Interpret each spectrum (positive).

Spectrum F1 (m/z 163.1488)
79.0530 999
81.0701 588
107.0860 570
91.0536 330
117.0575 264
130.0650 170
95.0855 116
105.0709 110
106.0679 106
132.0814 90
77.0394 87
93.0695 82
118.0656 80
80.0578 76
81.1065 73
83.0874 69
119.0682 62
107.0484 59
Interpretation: Fragments: 107.0860 C8H11+, 105.0709 C8H9+, 95.0855 C7H11+, 91.0536 C7H7+, 81.0701 C6H9+, 79.0530 C6H7+. Composition C12H19+; not identified further. It comes off at 11.5 min.

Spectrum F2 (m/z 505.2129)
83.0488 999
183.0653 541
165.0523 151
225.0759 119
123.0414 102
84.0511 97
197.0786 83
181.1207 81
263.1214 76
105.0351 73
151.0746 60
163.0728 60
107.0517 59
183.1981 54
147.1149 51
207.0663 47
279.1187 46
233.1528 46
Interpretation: Not annotated. It comes off at 12.5 min.

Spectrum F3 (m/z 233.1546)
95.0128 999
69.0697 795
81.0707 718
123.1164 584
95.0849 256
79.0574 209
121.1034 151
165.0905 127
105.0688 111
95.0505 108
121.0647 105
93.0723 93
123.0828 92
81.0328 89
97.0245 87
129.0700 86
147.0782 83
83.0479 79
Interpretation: Composition C15H21O2+; not identified further. It comes off at 12.8 min.
Chance of each structure: CC1(C)CCCC(C)(O)C1CC(=O)c1ccoc1 as [M+H-H2O]+: 11% | 1-(furan-3-yl)-4,8-dimethylnona-3,7-dien-1-one, CC(C)=CCCC(C)=CCC(=O)c1ccoc1 as [M+H]+: 8% | C=C1CCCC(C)(C)C1CC(=O)c1ccoc1 as [M+H]+: 4% | 1-(furan-3-yl)-5-hydroxy-4,8-dimethylnon-7-en-1-one, CC(C)=CCC(O)C(C)CCC(=O)c1ccoc1 as [M+H-H2O]+: 4% | something else: 73%

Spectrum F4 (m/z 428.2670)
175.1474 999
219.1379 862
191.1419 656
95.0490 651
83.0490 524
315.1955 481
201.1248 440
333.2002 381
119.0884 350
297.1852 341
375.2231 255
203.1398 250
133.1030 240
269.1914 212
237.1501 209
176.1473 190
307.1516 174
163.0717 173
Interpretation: Fragments: 219.1379 C14H19O2+, 191.1419 C13H19O+, 175.1474 C13H19+. Composition C22H38NO7+; not identified further. It comes off at 11.4 min.

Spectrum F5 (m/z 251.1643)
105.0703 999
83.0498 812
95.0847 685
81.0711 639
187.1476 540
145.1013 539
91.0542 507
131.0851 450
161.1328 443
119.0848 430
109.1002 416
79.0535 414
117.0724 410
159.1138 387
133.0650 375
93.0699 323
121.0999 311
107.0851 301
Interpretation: Fragment formulas: 105.0703 C8H9+, 95.0847 C7H11+, 83.0498 C5H7O+, 81.0711 C6H9+. Ion C15H23O3+, likely [M+H]+ of C15H22O3; structure open. It comes off at 12.4 min.

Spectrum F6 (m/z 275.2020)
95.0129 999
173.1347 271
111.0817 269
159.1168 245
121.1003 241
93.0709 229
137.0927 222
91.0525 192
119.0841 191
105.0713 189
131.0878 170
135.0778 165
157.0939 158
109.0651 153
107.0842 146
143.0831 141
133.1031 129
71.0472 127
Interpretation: Assigned ions: 159.1168 C12H15+, 111.0817 C7H11O+, 95.0129 C5H3O2+. Composition C18H27O2+; not identified further. It comes off at 12.5 min.
Chance of each structure for C18H26O2 [M+H]+: Nandrolone, CC12CCC3C4CCC(=O)C=C4CCC3C1CCC2O: 26% | CC12CCC3C4=CC(=O)CCC4CCC3C1CCC2O: 8% | something else: 66%

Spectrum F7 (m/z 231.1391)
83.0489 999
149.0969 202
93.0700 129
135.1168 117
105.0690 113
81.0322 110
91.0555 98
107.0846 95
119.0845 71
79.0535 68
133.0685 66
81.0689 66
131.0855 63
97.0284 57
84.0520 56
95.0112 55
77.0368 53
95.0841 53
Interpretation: Fragments: 149.0969 C10H13O+, 83.0489 C5H7O+. Composition C15H19O2+; not identified further. It comes off at 12.2 min.

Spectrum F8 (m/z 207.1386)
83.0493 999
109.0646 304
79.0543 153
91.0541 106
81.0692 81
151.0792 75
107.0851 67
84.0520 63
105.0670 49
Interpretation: Peaks explained: 109.0646 C7H9O+, 83.0493 C5H7O+, 79.0543 C6H7+. Composition C13H19O2+; not identified further. It comes off at 11.4 min.
Chance of each structure for C13H18O2 [M+H]+: CC(C)=CC(=O)CC(C)c1ccc(C)o1 (in silico): 13% | something else: 87%

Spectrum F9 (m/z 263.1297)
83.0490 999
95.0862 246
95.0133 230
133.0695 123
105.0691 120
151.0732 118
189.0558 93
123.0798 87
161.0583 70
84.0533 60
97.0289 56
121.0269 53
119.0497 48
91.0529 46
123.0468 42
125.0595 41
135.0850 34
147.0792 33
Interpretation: Peaks explained: 189.0558 C11H9O3+, 123.0798 C8H11O+, 105.0691 C8H9+, 95.0862 C7H11+, 95.0133 C5H3O2+, 83.0490 C5H7O+. Composition C15H19O4+; not identified further. It comes off at 11.7 min.

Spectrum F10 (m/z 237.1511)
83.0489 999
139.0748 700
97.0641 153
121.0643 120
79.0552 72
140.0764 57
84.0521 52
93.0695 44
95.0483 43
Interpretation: Main product ions: 139.0748 C8H11O2+, 121.0643 C8H9O+, 97.0641 C6H9O+, 83.0489 C5H7O+. Composition C14H21O3+; not identified further. It comes off at 11.5 min.

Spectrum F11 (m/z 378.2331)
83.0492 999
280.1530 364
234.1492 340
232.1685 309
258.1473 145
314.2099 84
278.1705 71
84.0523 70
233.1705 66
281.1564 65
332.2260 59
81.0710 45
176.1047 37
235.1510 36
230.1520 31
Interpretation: Unassigned. It comes off at 11.8 min.

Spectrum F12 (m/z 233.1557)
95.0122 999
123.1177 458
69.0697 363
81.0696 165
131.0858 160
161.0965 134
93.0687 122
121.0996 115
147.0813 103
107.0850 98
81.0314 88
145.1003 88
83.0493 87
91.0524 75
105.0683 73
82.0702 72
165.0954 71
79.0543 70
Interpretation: Assigned ions: 161.0965 C11H13O+, 131.0858 C10H11+, 123.1177 C9H15+, 95.0122 C5H3O2+, 81.0696 C6H9+, 69.0697 C5H9+. Composition C15H21O2+; not identified further. It comes off at 12.2 min.
Chance of each structure: CC1(C)CCCC(C)(O)C1CC(=O)c1ccoc1 as [M+H-H2O]+: 9% | 1-(furan-3-yl)-4,8-dimethylnona-3,7-dien-1-one, CC(C)=CCCC(C)=CCC(=O)c1ccoc1 as [M+H]+: 7% | C=C1CCCC(C)(C)C1CC(=O)c1ccoc1 as [M+H]+: 6% | something else: 78%

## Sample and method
Listed for the study as a whole: Myoporeae, Eremophila, Bontia daphnoides, Myoporum
Instrument: micrOTOF-Q II
Preparation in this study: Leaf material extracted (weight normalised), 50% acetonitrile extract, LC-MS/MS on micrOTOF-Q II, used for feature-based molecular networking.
Material: leaf extract
Study: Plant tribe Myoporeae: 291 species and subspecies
